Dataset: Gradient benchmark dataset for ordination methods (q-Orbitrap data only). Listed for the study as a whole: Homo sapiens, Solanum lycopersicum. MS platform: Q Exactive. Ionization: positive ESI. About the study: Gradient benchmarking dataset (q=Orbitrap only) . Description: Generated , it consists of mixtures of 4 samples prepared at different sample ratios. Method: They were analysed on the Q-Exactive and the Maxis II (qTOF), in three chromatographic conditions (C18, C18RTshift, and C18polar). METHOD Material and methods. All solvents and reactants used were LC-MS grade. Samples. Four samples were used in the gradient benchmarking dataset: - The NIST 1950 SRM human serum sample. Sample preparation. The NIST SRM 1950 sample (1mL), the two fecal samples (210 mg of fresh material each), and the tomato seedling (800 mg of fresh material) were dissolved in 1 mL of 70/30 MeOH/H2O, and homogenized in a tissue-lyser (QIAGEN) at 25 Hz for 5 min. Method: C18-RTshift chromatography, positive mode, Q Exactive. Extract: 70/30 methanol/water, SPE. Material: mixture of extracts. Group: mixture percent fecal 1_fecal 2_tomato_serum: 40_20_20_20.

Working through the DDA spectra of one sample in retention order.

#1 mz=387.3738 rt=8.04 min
> 80.0497 | 16.1 <C5H6N+>
> 81.0700 | 4.0 <C6H9+>
> 84.0808 | 7.6 <C5H10N+>
> 86.0965 | 37.1 <C5H12N+>
> 136.1121 | 27.8 <C9H14N+>
> 148.1120 | 27.5 <C10H14N+>
> 302.2852 | 5.1 <C21H36N+>
> 304.3003 | 3.8 <C21H38N+>
> 370.3468 | 66.5 <C26H44N+>
> 387.3734 | 100.0 <C26H47N2+ (precursor)>
Annotation: The ion is C26H47N2+. Estimated probability 0.95.

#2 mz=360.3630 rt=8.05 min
> 91.0542 | 10.8 <C7H7+>
> 117.0700 | 4.6 <C9H9+>
> 119.0856 | 100.0 <C9H11+>
> 240.2687 | 11.5 <C16H34N+>
> 360.3625 | 42.9 <C25H46N+ (precursor)>
Annotation: The ion is C25H46N+. Likely class: Benzene and substituted derivatives. Estimated probability 1.00.

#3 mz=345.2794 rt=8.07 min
> 81.0701 | 20.7 <C6H9+>
> 91.0543 | 24.6 <C7H7+>
> 95.0856 | 21.1 <C7H11+>
> 105.0700 | 30.1 <C8H9+>
> 119.0856 | 29.1 <C9H11+>
> 131.0855 | 20.9 <C10H11+>
> 133.1012 | 26.8
> 145.1013 | 27.1 <C11H13+>
> 159.1170 | 21.3 <C12H15+>
> 285.2578 | 100.0 <C21H33+>
Annotation: The ion is C23H37O2+. Estimated probability 0.99.

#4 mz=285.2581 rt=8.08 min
> 81.0701 | 23.1 <C6H9+>
> 91.0543 | 24.0 <C7H7+>
> 93.0699 | 19.5 <C7H9+>
> 95.0856 | 25.4 <C7H11+>
> 105.0699 | 31.1 <C8H9+>
> 119.0855 | 29.2 <C9H11+>
> 121.1012 | 21.4
> 133.1012 | 28.4
> 145.1013 | 23.9 <C11H13+>
> 285.2577 | 100.0 <C21H33+ (precursor)>
Annotation: The ion is C21H33+. Estimated probability 1.00. Possibly an in-source product of 3.

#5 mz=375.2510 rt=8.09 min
> 81.0700 | 1.2 <C6H9+>
> 91.0576 | 1.4
> 95.0490 | 1.0 <C6H7O+>
> 105.0703 | 1.0 <C8H9+>
> 113.0596 | 2.0 <C6H9O2+>
> 121.1010 | 1.1
> 125.0211 | 4.8 <C4H6NaO3+>
> 301.2141 | 1.4 <C18H30NaO2+>
> 315.2277 | 0.9
> 375.2511 | 100.0 <C21H36NaO4+ (precursor)>
Annotation: The ion is C21H36NaO4+. Estimated probability 0.92.

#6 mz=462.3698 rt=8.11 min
> 95.0856 | 4.2 <C7H11+>
> 164.0832 | 8.5
> 165.0910 | 36.6 <C10H13O2+>
> 166.0988 | 15.9 <C10H14O2+•>
> 178.0987 | 11.8 <C11H14O2+•>
> 203.1065 | 100.0 <C13H15O2+>
> 411.3250 | 4.1
> 426.3484 | 13.5 <C27H44N3O+>
> 444.3596 | 66.3 <C27H46N3O2+>
Annotation: Formula C27H47N3O3 ([M+H]+), rings plus double bonds: 6. No structure assigned.

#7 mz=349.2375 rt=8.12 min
> 81.0700 | 84.9 <C6H9+>
> 93.0699 | 43.7 <C7H9+>
> 95.0855 | 100.0 <C7H11+>
> 109.1012 | 64.5 <C8H13+>
> 121.1012 | 50.1
> 133.1012 | 39.9
> 135.1169 | 37.3
> 243.2110 | 66.2 <C18H27+>
> 289.2161 | 46.1 <C19H29O2+>
> 307.2268 | 41.7 <C19H31O3+>
Annotation: The ion is C21H33O4+. Estimated probability 1.00.

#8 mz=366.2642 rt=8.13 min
> 81.0701 | 98.2 <C6H9+>
> 93.0700 | 49.5 <C7H9+>
> 95.0856 | 100.0 <C7H11+>
> 109.1012 | 70.2 <C8H13+>
> 121.1013 | 51.8
> 133.1010 | 47.6
> 243.2107 | 72.2 <C18H27+>
> 264.2043 | 49.6
> 289.2165 | 63.3 <C19H29O2+>
> 307.2268 | 63.1 <C19H31O3+>
Annotation: The ion is C21H36NO4+. Estimated probability 1.00.

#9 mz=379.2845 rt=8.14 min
> 79.0544 | 20.6 <C6H7+>
> 81.0337 | 23.6
> 81.0701 | 100.0 <C6H9+>
> 93.0699 | 25.8 <C7H9+>
> 95.0856 | 93.7 <C7H11+>
> 107.0856 | 20.4 <C8H11+>
> 109.1012 | 62.8 <C8H13+>
> 121.1012 | 20.8
> 123.1168 | 38.7
> 301.2527 | 61.9
Annotation: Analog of MG 18:3; mass difference +26.0157, +C2H2. (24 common, 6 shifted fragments) Ion C23H39O4+, neutral C23H38O4. The scaffold is a hypothesis.

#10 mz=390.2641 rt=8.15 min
> 81.0701 | 16.6 <C6H9+>
> 83.0857 | 26.5 <C6H11+>
> 95.0855 | 15.4 <C7H11+>
> 97.1013 | 19.4 <C7H13+>
> 108.0446 | 18.5 <C6H6NO+>
> 136.0394 | 98.3 <C7H6NO2+>
> 152.0343 | 32.3 <C7H6NO3+>
> 154.0499 | 38.7 <C7H8NO3+>
> 264.1235 | 11.2 <C14H18NO4+>
> 390.2640 | 100.0 <C23H36NO4+ (precursor)>
Annotation: Likely formula C23H35NO4 ([M+H]+, ion C23H36NO4+). Estimated probability 0.91.

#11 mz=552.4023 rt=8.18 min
> 86.0966 | 31.9 <C5H12N+>
> 104.1070 | 93.5 <C5H14NO+>
> 124.9999 | 17.2 <C2H6O4P+>
> 184.0734 | 100.0 <C5H15NO4P+>
> 534.3928 | 7.0 <C28H57NO6P+>
> 552.4022 | 23.4 <C28H59NO7P+ (precursor)>
Annotation: [M+H]+ of LPC 20:0, C28H58NO7P (rule-based lipid annotation).

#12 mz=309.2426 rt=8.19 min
> 79.0545 | 28.1 <C6H7+>
> 81.0337 | 34.2 <C5H5O+>
> 81.0701 | 34.6 <C6H9+>
> 93.0700 | 37.3 <C7H9+>
> 95.0492 | 31.8 <C6H7O+>
> 105.0699 | 21.4 <C8H9+>
> 107.0856 | 29.5 <C8H11+>
> 125.0962 | 20.3 <C8H13O+>
> 151.1119 | 32.8 <C10H15O+>
> 277.2163 | 100.0 <C18H29O2+>
Annotation: Level 3: related to FA 18:3;O, with +CH2 (+14.0157 Da). 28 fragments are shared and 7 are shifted. So [M+H]+ of C19H32O3. Reads as one more CH2 (methylated form or homolog). The link is tentative.

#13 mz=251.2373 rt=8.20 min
> 79.0545 | 28.8 <C6H7+>
> 81.0701 | 87.1 <C6H9+>
> 83.0858 | 34.1 <C6H11+>
> 93.0700 | 34.5 <C7H9+>
> 95.0856 | 100.0 <C7H11+>
> 109.1013 | 37.6 <C8H13+>
> 121.1012 | 42.9
> 135.1169 | 33.0
> 210.1270 | 25.2
> 251.2370 | 89.1 <C17H31O+ (precursor)>
Annotation: The ion is C17H31O+. Estimated probability 1.00.

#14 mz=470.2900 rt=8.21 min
> 81.0701 | 82.6 <C6H9+>
> 91.0543 | 27.1 <C7H7+>
> 93.0700 | 34.1 <C7H9+>
> 95.0856 | 72.3 <C7H11+>
> 105.0699 | 30.3 <C8H9+>
> 109.1013 | 39.5 <C8H13+>
> 119.0855 | 27.8 <C9H11+>
> 136.0393 | 27.1 <C7H6NO2+>
> 153.0421 | 91.4 <C7H7NO3+•>
> 154.0498 | 100.0 <C7H8NO3+>
Annotation: Tentative composition C28H40NO5+. Estimated probability 0.86.

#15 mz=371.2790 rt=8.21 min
> 79.0544 | 18.3 <C6H7+>
> 81.0701 | 88.9 <C6H9+>
> 83.0857 | 18.7 <C6H11+>
> 93.0700 | 23.1 <C7H9+>
> 95.0855 | 87.9 <C7H11+>
> 97.1012 | 12.0 <C7H13+>
> 109.1012 | 40.1 <C8H13+>
> 121.1011 | 32.0
> 135.1167 | 17.8
> 149.0963 | 100.0 <C10H13O+>
Annotation: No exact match. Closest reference: Avocadene 2-acetate, C=CCCCCCCCCCCCC(O)CC(CO)OC(C)=O ([M+H]+ 329.2686), shifted by +42.0106 (+C2H2O). 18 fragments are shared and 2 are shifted. Formula C21H38O5, [M+H]+. The scaffold is a hypothesis.

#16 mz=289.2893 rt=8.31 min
> 79.0544 | 36.8 <C6H7+>
> 81.0701 | 61.1 <C6H9+>
> 93.0699 | 52.4 <C7H9+>
> 95.0856 | 54.3 <C7H11+>
> 107.0855 | 33.5 <C8H11+>
> 109.1012 | 29.3 <C8H13+>
> 121.1012 | 100.0
> 135.1168 | 63.1
> 149.1326 | 21.7 <C11H17+>
> 289.2889 | 85.2 <C21H37+ (precursor)>
Annotation: The ion is C21H37+. Estimated probability 1.00.
Chance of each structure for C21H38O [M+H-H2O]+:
  0.07 2-ethyl-3-[(2Z,5Z)-heptadeca-2,5-dienyl]oxirane, CCCCCCCCCCCC=CCC=CCC1OC1CC
  0.06 CCC=CCC=CCC=CC(O)CCCCCCCCCC (in silico)
  0.04 14-methylicos-3-en-1-yn-5-ol, C#CC=CC(O)CCCCCCCCC(C)CCCCCC
  0.03 19-methylicos-3-en-1-yn-5-ol, C#CC=CC(O)CCCCCCCCCCCCCC(C)C
  0.80 not listed

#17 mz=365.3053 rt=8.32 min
> 79.0545 | 41.0 <C6H7+>
> 81.0701 | 100.0 <C6H9+>
> 83.0857 | 25.0 <C6H11+>
> 93.0700 | 52.2 <C7H9+>
> 95.0856 | 94.7 <C7H11+>
> 107.0856 | 28.8 <C8H11+>
> 109.1013 | 46.9 <C8H13+>
> 121.1012 | 54.7
> 135.1169 | 33.8
> 365.3037 | 21.4 <C23H41O3+ (precursor)>
Annotation: The ion is C23H41O3+. Estimated probability 1.00.

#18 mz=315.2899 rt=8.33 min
> 71.0858 | 22.4 <C5H11+>
> 81.0701 | 24.5 <C6H9+>
> 83.0857 | 17.5 <C6H11+>
> 85.1013 | 12.2 <C6H13+>
> 87.0442 | 15.5 <C4H7O2+>
> 93.0700 | 12.8 <C7H9+>
> 95.0856 | 28.6 <C7H11+>
> 109.1013 | 12.8 <C8H13+>
> 279.2682 | 19.6 <C19H35O+>
> 297.2790 | 100.0 <C19H37O2+>
Annotation: Likely formula C19H38O3 ([M+H]+, ion C19H39O3+). Estimated probability 0.95.
Chance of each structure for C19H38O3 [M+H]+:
  0.45 1,2-dihydroxynonadecan-4-one, CCCCCCCCCCCCCCCC(=O)CC(O)CO
  0.55 not listed

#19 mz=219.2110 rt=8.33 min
> 79.0545 | 34.8 <C6H7+>
> 81.0701 | 64.6 <C6H9+>
> 93.0700 | 50.0 <C7H9+>
> 95.0856 | 41.7 <C7H11+>
> 107.0856 | 26.3 <C8H11+>
> 121.1013 | 100.0
> 123.1169 | 14.0
> 135.1169 | 81.7
> 149.1326 | 15.2 <C11H17+>
> 219.2109 | 75.5 <C16H27+ (precursor)>
Annotation: The ion is C16H27+. Estimated probability 1.00.

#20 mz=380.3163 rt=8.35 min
> 72.0811 | 100.0 <C4H10N+>
> 81.0701 | 12.6 <C6H9+>
> 93.0699 | 4.0 <C7H9+>
> 95.0856 | 9.9 <C7H11+>
> 109.1012 | 5.7 <C8H13+>
> 118.0863 | 67.9 <C5H12NO2+>
> 121.1011 | 4.4
> 334.3112 | 6.5 <C22H40NO+>
Annotation: Likely formula C23H41NO3 ([M+H]+, ion C23H42NO3+). Likely class: Carboxylic acids and derivatives. Estimated probability 0.95.

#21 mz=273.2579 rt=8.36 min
> 79.0544 | 18.8 <C6H7+>
> 81.0701 | 29.7 <C6H9+>
> 93.0700 | 33.8 <C7H9+>
> 95.0856 | 32.2 <C7H11+>
> 107.0855 | 20.4 <C8H11+>
> 121.1012 | 43.6
> 133.1012 | 22.2
> 135.1168 | 22.0
> 147.1168 | 25.6 <C11H15+>
> 273.2575 | 100.0 <C20H33+ (precursor)>
Annotation: The ion is C20H33+. Estimated probability 1.00.

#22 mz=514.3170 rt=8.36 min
> 132.0444 | 23.6 <C8H6NO+>
> 134.0601 | 57.2 <C8H8NO+>
> 160.0394 | 30.0 <C9H6NO2+>
> 178.0500 | 100.0 <C9H8NO3+>
> 238.0714 | 28.1 <C11H12NO5+>
> 354.2436 | 16.2 <C23H32NO2+>
> 372.2533 | 69.6 <C23H34NO3+>
> 412.2846 | 54.7 <C26H38NO3+>
> 454.2942 | 21.7 <C28H40NO4+>
> 514.3154 | 87.9 <C30H44NO6+ (precursor)>
Annotation: The ion is C30H44NO6+. Estimated probability 0.98.

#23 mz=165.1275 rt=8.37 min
> 81.0337 | 100.0 <C5H5O+>
> 81.0701 | 30.8 <C6H9+>
> 91.0543 | 15.0 <C7H7+>
> 95.0492 | 82.8 <C6H7O+>
> 95.0856 | 22.9 <C7H11+>
> 109.1013 | 42.2 <C8H13+>
> 119.0856 | 35.1 <C9H11+>
> 122.0726 | 17.3 <C8H10O+•>
> 137.0962 | 94.9 <C9H13O+>
> 165.1274 | 32.3 <C11H17O+ (precursor)>
Annotation: The ion is C11H17O+. Estimated probability 1.00.

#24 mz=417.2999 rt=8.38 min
> 81.0701 | 11.9 <C6H9+>
> 95.0856 | 12.4 <C7H11+>
> 149.0962 | 20.8 <C10H13O+>
> 165.0911 | 100.0 <C10H13O2+>
> 177.0912 | 12.1 <C11H13O2+>
> 191.1068 | 10.4 <C12H15O2+>
> 203.1067 | 9.0 <C13H15O2+>
> 205.1225 | 13.9 <C13H17O2+>
> 399.2894 | 18.1 <C26H39O3+>
> 417.3007 | 9.2 <C26H41O4+ (precursor)>
Annotation: The ion is C26H41O4+. Likely class: Prenol lipids. Estimated probability 1.00.

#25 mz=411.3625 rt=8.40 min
> 93.0699 | 42.9 <C7H9+>
> 95.0855 | 100.0 <C7H11+>
> 107.0855 | 75.7 <C8H11+>
> 109.1012 | 46.8 <C8H13+>
> 121.1012 | 66.0
> 149.1325 | 50.8 <C11H17+>
> 163.1481 | 96.4 <C12H19+>
> 189.1637 | 42.4 <C14H21+>
> 203.1794 | 52.0 <C15H23+>
> 411.3621 | 98.7 <C29H47O+ (precursor)>
Annotation: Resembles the [M+H-H2O]+ spectrum of Katonic acid methyl ester (COC(=O)C1(C)CCC2(C)CCC3(C)C(=CCC4C5(C)CCC(O)C(C)(C)C5CCC43C)C2C1, m/z 453.3727); the precursor differs by -C2H2O. (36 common, 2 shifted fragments) That gives C29H47O+. Treat the relationship as a lead only.

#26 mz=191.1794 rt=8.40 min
> 81.0701 | 8.6 <C6H9+>
> 83.0857 | 7.8 <C6H11+>
> 93.0700 | 22.4 <C7H9+>
> 95.0856 | 54.0 <C7H11+>
> 107.0855 | 33.1 <C8H11+>
> 109.1012 | 26.9 <C8H13+>
> 121.1012 | 58.1
> 135.1168 | 42.5
> 149.1326 | 10.7 <C11H17+>
> 191.1795 | 100.0 <C14H23+ (precursor)>
Annotation: The ion is C14H23+. Estimated probability 1.00.

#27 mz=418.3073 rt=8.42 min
> 121.0647 | 5.2 <C8H9O+>
> 136.0883 | 10.5 <C9H12O+•>
> 137.0961 | 7.0 <C9H13O+>
> 164.0833 | 38.4 <C10H12O2+•>
> 165.0910 | 100.0 <C10H13O2+>
> 166.0942 | 4.9
> 205.1223 | 10.0 <C13H17O2+>
> 372.3017 | 4.1 <C23H38N3O+>
> 400.2964 | 17.2 <C24H38N3O2+>
> 418.3076 | 66.7 <C24H40N3O3+ (precursor)>
Annotation: Best formula C24H39N3O3 as [M+H]+; not identified further.

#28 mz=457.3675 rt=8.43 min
> 95.0855 | 56.0 <C7H11+>
> 107.0855 | 35.8 <C8H11+>
> 109.1012 | 30.8 <C8H13+>
> 121.1012 | 32.3
> 149.1325 | 23.6 <C11H17+>
> 163.1482 | 42.8 <C12H19+>
> 165.0910 | 27.3 <C10H13O2+>
> 189.1638 | 27.6 <C14H21+>
> 203.1794 | 36.4 <C15H23+>
> 411.3622 | 100.0 <C29H47O+>
Annotation: Likely formula C30H48O3 ([M+H]+, ion C30H49O3+). Estimated probability 0.96.
Chance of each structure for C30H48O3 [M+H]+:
  0.30 Oleanolic acid, CC1(C)CCC2(C(=O)O)CCC3(C)C(=CCC4C5(C)CCC(O)C(C)(C)C5CCC43C)C2C1
  0.15 Ursolic acid, CC1CCC2(C(=O)O)CCC3(C)C(=CCC4C5(C)CCC(O)C(C)(C)C5CCC43C)C2C1C
  0.08 CC(C)=C1CCC2(C(=O)O)CCC3(C)C(CCC4C5(C)CCC(O)C(C)(C)C5CCC43C)C12
  0.04 28-oxoallobetulin, CC1(C)CCC23CCC4(C)C(CCC5C6(C)CCC(O)C(C)(C)C6CCC54C)C2C1OC3=O
  0.03 Maprounic acid, CC1(C)CCC2(C(=O)O)CC=C3C(C)(CCC4C3(C)CCC3C(C)(C)C(O)CCC43C)C2C1
  0.40 not listed

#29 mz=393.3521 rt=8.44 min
> 81.0700 | 38.1 <C6H9+>
> 95.0856 | 69.7 <C7H11+>
> 107.0855 | 27.4 <C8H11+>
> 109.1012 | 32.0 <C8H13+>
> 119.0855 | 28.8 <C9H11+>
> 121.1013 | 26.3
> 145.1010 | 26.5 <C11H13+>
> 159.1170 | 48.0 <C12H15+>
> 187.1481 | 36.4 <C14H19+>
> 393.3509 | 100.0 <C29H45+ (precursor)>
Annotation: The ion is C29H45+. Estimated probability 1.00.

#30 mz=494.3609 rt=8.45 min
> 83.0856 | 4.3
> 84.0810 | 16.8 <C5H10N+>
> 95.0857 | 4.3
> 98.9840 | 5.6
> 155.0102 | 7.9 <C3H8O5P+>
> 322.3469 | 100.0 <C22H44N+>
> 340.3579 | 49.9 <C22H46NO+>
> 420.3242 | 5.6
> 476.3499 | 31.1
> 494.3615 | 34.9 <C25H53NO6P+ (precursor)>
Annotation: C25H52NO6P, [M+H]+: LPE O-20:1 or an isomer (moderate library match).
